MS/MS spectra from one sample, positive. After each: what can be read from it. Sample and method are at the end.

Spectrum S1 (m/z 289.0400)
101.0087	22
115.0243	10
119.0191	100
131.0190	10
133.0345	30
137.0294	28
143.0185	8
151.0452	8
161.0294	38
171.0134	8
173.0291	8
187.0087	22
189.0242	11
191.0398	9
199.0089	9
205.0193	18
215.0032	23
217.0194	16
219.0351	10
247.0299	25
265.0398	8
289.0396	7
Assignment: No annotation. Energy setting: 27.5.

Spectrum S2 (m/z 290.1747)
67.0549	9	C5H7+
69.0707	4	C5H9+
82.0657	3
88.0762	10	C4H10NO+
93.0703	4
110.0602	32	C6H8NO+
111.0442	8	C6H7O2+
118.0650	4
135.1167	4
138.0548	100	C7H8NO2+
162.0913	4
242.2475	10
246.2213	10
290.1769	8	precursor
Assignment: Composition C17H24NO3+; not identified further. (p = 1.00). Energy setting: 27.5.

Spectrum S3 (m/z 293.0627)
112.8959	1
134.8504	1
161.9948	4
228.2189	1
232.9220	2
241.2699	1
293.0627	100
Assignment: Unassigned. Energy setting: 27.5.

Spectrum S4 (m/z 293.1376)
69.0341	4	C4H5O+
117.0703	7	C9H9+
145.0647	9	C10H9O+
159.0804	8	C11H11O+
161.0599	8	C10H9O2+
161.0956	4	C11H13O+
173.0595	16	C11H9O2+
175.0752	10	C11H11O2+
187.0752	22	C12H11O2+
191.0698	9	C11H11O3+
203.0700	26	C12H11O3+ (C4H10O2 lost)
205.0857	17	C12H13O3+ (C4H8O2 lost)
215.0700	35	C13H11O3+ (C3H10O2 lost)
221.0806	94	C12H13O4+ (C4H8O lost)
229.1218	9	C15H17O2+ (CH2O2 + H2O lost)
231.1377	5	C15H19O2+ (CH2O3 lost)
233.0804	53	C13H13O4+ (C3H8O lost)
239.1070	5	C16H15O2+ (3 H2O lost)
247.1331	4
257.1165	24	C16H17O3+ (2 H2O lost)
275.1273	100	C16H19O4+ (H2O lost)
293.1378	37	precursor
Assignment: Likely formula C16H20O5 ([M+H]+, ion C16H21O5+). (p = 0.78). Energy setting: 27.5.

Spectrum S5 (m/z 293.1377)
117.0699	4
145.0646	4
173.0595	10	C11H9O2+
175.0751	6	C11H11O2+
191.0699	8	C11H11O3+
203.0699	22	C12H11O3+ (C4H10O2 lost)
221.0804	100	C12H13O4+ (C4H8O lost)
222.0837	3
257.1167	4
275.1271	15	C16H19O4+ (H2O lost)
293.1376	28	precursor
Assignment: Composition C16H21O5+; not identified further. Class: Benzopyrans. (p = 1.00). Energy setting: 27.5.
Chance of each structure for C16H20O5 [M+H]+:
Coriandrone B, COc1cc2c(c3c1CC(O)C(C)(C)O3)C(=O)OC(C)C2, p=15%
C=C(C)C(O)Cc1c(OC)cc2c(c1O)C(=O)OC(C)C2, p=7%
COc1cc2c(c(O)c1CC1OC1(C)C)C(=O)OC(C)C2 (in silico), p=5%
Coriandrone A, COc1cc2c(c3c1CC(C(C)(C)O)O3)C(=O)OC(C)C2, p=5%
none of these, p=68%

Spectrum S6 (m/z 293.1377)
67.0550	5	C5H7+
81.0705	5	C6H9+
91.0549	4	C7H7+
105.0702	6	C8H9+
117.0701	7	C9H9+
145.0646	7	C10H9O+
159.0805	6	C11H11O+
161.0595	7	C10H9O2+
161.0963	4	C11H13O+
173.0594	14	C11H9O2+
175.0753	9	C11H11O2+
187.0753	18	C12H11O2+
191.0700	8	C11H11O3+
203.0700	24	C12H11O3+ (C4H10O2 lost)
205.0856	13	C12H13O3+ (C4H8O2 lost)
215.0701	27	C13H11O3+ (C3H10O2 lost)
221.0806	100	C12H13O4+ (C4H8O lost)
229.1224	6	C15H17O2+ (CH2O2 + H2O lost)
233.0806	43	C13H13O4+ (C3H8O lost)
257.1171	20	C16H17O3+ (2 H2O lost)
275.1274	88	C16H19O4+ (H2O lost)
293.1379	38	precursor
Assignment: Likely formula C16H20O5 ([M+H]+, ion C16H21O5+). (p = 0.78). Energy setting: 27.5.

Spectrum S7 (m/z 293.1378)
105.0701	5	C8H9+
117.0699	5	C9H9+
129.0699	4	C10H9+
145.0646	7	C10H9O+
159.0802	9	C11H11O+
161.0595	7	C10H9O2+
161.0962	5	C11H13O+
173.0596	17	C11H9O2+
175.0752	10	C11H11O2+
187.0752	21	C12H11O2+
191.0700	9	C11H11O3+
203.0700	29	C12H11O3+ (C4H10O2 lost)
205.0856	15	C12H13O3+ (C4H8O2 lost)
215.0699	33	C13H11O3+ (C3H10O2 lost)
221.0805	100	C12H13O4+ (C4H8O lost)
229.1216	8
231.1373	4
233.0805	54	C13H13O4+ (C3H8O lost)
257.1169	24	C16H17O3+ (2 H2O lost)
275.1273	99	C16H19O4+ (H2O lost)
276.1312	4
293.1378	40	precursor
Assignment: Likely formula C16H20O5 ([M+H]+, ion C16H21O5+). (p = 0.78). Energy setting: 27.5.

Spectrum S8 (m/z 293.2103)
55.0550	17	C4H7+
67.0549	36	C5H7+
69.0705	13	C5H9+
79.0549	32	C6H7+
81.0704	51	C6H9+
91.0546	23	C7H7+
93.0703	26	C7H9+
95.0859	23	C7H11+
97.0651	14	C6H9O+
105.0701	26	C8H9+
107.0858	30	C8H11+
119.0856	19	C9H11+
121.1013	13	C9H13+
133.1011	19	C10H13+
145.1009	13	C11H13+
147.1166	15	C11H15+
149.0961	13	C10H13O+
221.0807	45
257.1895	14	C18H25O+ (2 H2O lost)
275.1281	14
275.2003	100	C18H27O2+ (H2O lost)
293.2104	31	precursor
Assignment: Composition C18H29O3+; not identified further. (p = 0.99). Energy setting: 27.5.
Chance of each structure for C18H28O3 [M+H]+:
FA 18:4+1O, CCC=CCC1C(=O)C=CC1CCCCCCCC(=O)O, p=7%
none of these, p=93%

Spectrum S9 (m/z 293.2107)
55.0187	19	C3H3O+
55.0551	15	C4H7+
67.0550	25	C5H7+
69.0706	15	C5H9+
79.0548	35	C6H7+
81.0704	26	C6H9+
91.0547	24	C7H7+
93.0704	27	C7H9+
95.0860	20	C7H11+
97.0652	29	C6H9O+
105.0702	32	C8H9+
107.0858	61	C8H11+
119.0857	20	C9H11+
121.1012	11	C9H13+
125.0963	11	C8H13O+
133.1010	20	C10H13+
145.1014	12	C11H13+
149.0961	14	C10H13O+
221.0806	41
257.1899	12	C18H25O+ (2 H2O lost)
275.2003	100	C18H27O2+ (H2O lost)
293.2106	17	precursor
Assignment: Composition C18H29O3+; not identified further. Class: Fatty Acyls. (p = 1.00). Energy setting: 27.5.

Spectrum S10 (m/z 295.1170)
81.0705	8	C6H9+
91.0546	6	C7H7+
95.0861	6	C7H11+
145.0648	10	C10H9O+
147.0439	35	C9H7O2+
161.0597	9	C10H9O2+
173.0597	19	C11H9O2+
175.0753	18	C11H11O2+
189.0544	18	C11H9O3+
189.0907	6	C12H13O2+
191.0701	11	C11H11O3+
201.0544	27	C12H9O3+ (C3H10O3 lost)
207.0651	13	C11H11O4+ (C4H8O2 lost)
213.0548	10	C13H9O3+ (C2H10O3 lost)
213.0909	13	C14H13O2+ (CH6O4 lost)
219.0650	76	C12H11O4+ (C3H8O2 lost)
228.0777	16	C14H12O3+•
231.1014	9	C14H15O3+ (CH2O2 + H2O lost)
241.0857	29	C15H13O3+ (3 H2O lost)
259.0964	66	C15H15O4+ (2 H2O lost)
277.1069	53	C15H17O5+ (H2O lost)
295.1174	100	precursor
Assignment: Likely formula C15H18O6 ([M+H]+, ion C15H19O6+). (p = 0.98). Energy setting: 27.5.

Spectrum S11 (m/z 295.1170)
145.0645	9	C10H9O+
147.0437	22	C9H7O2+
147.0801	5	C10H11O+
161.0597	9	C10H9O2+
173.0595	18	C11H9O2+
175.0752	22	C11H11O2+
189.0544	19	C11H9O3+
189.0910	6	C12H13O2+
191.0698	11	C11H11O3+
199.0747	7	C13H11O2+ (C2H8O4 lost)
201.0542	29	C12H9O3+ (C3H10O3 lost)
207.0651	15	C11H11O4+ (C4H8O2 lost)
213.0550	10	C13H9O3+ (C2H10O3 lost)
213.0906	16	C14H13O2+ (CH6O4 lost)
219.0649	75	C12H11O4+ (C3H8O2 lost)
228.0780	17	C14H12O3+•
229.0846	4
231.1014	9	C14H15O3+ (CH2O2 + H2O lost)
241.0856	31	C15H13O3+ (3 H2O lost)
259.0961	68	C15H15O4+ (2 H2O lost)
277.1066	59	C15H17O5+ (H2O lost)
295.1171	100	precursor
Assignment: Likely formula C15H18O6 ([M+H]+, ion C15H19O6+). (p = 0.98). Energy setting: 27.5.

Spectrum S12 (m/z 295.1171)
145.0645	10	C10H9O+
147.0438	22	C9H7O2+
147.0804	7	C10H11O+
161.0596	10	C10H9O2+
173.0596	16	C11H9O2+
175.0751	21	C11H11O2+
189.0543	22	C11H9O3+
189.0906	8	C12H13O2+
191.0699	9	C11H11O3+
199.0753	8	C13H11O2+ (C2H8O4 lost)
201.0543	30	C12H9O3+ (C3H10O3 lost)
207.0648	17	C11H11O4+ (C4H8O2 lost)
213.0547	12	C13H9O3+ (C2H10O3 lost)
213.0903	17	C14H13O2+ (CH6O4 lost)
219.0649	79	C12H11O4+ (C3H8O2 lost)
228.0777	17	C14H12O3+•
229.0851	6
231.1009	9
241.0854	31	C15H13O3+ (3 H2O lost)
259.0962	71	C15H15O4+ (2 H2O lost)
277.1065	60	C15H17O5+ (H2O lost)
295.1171	100	precursor
Assignment: Likely formula C15H18O6 ([M+H]+, ion C15H19O6+). (p = 0.98). Energy setting: 27.5.

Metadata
Species named by the depositors: Coriandrum sativum
MS platform: Q Exactive
Data set: Reference metabolome of Coriandrum sativum, several tissues, redundant spectra removed
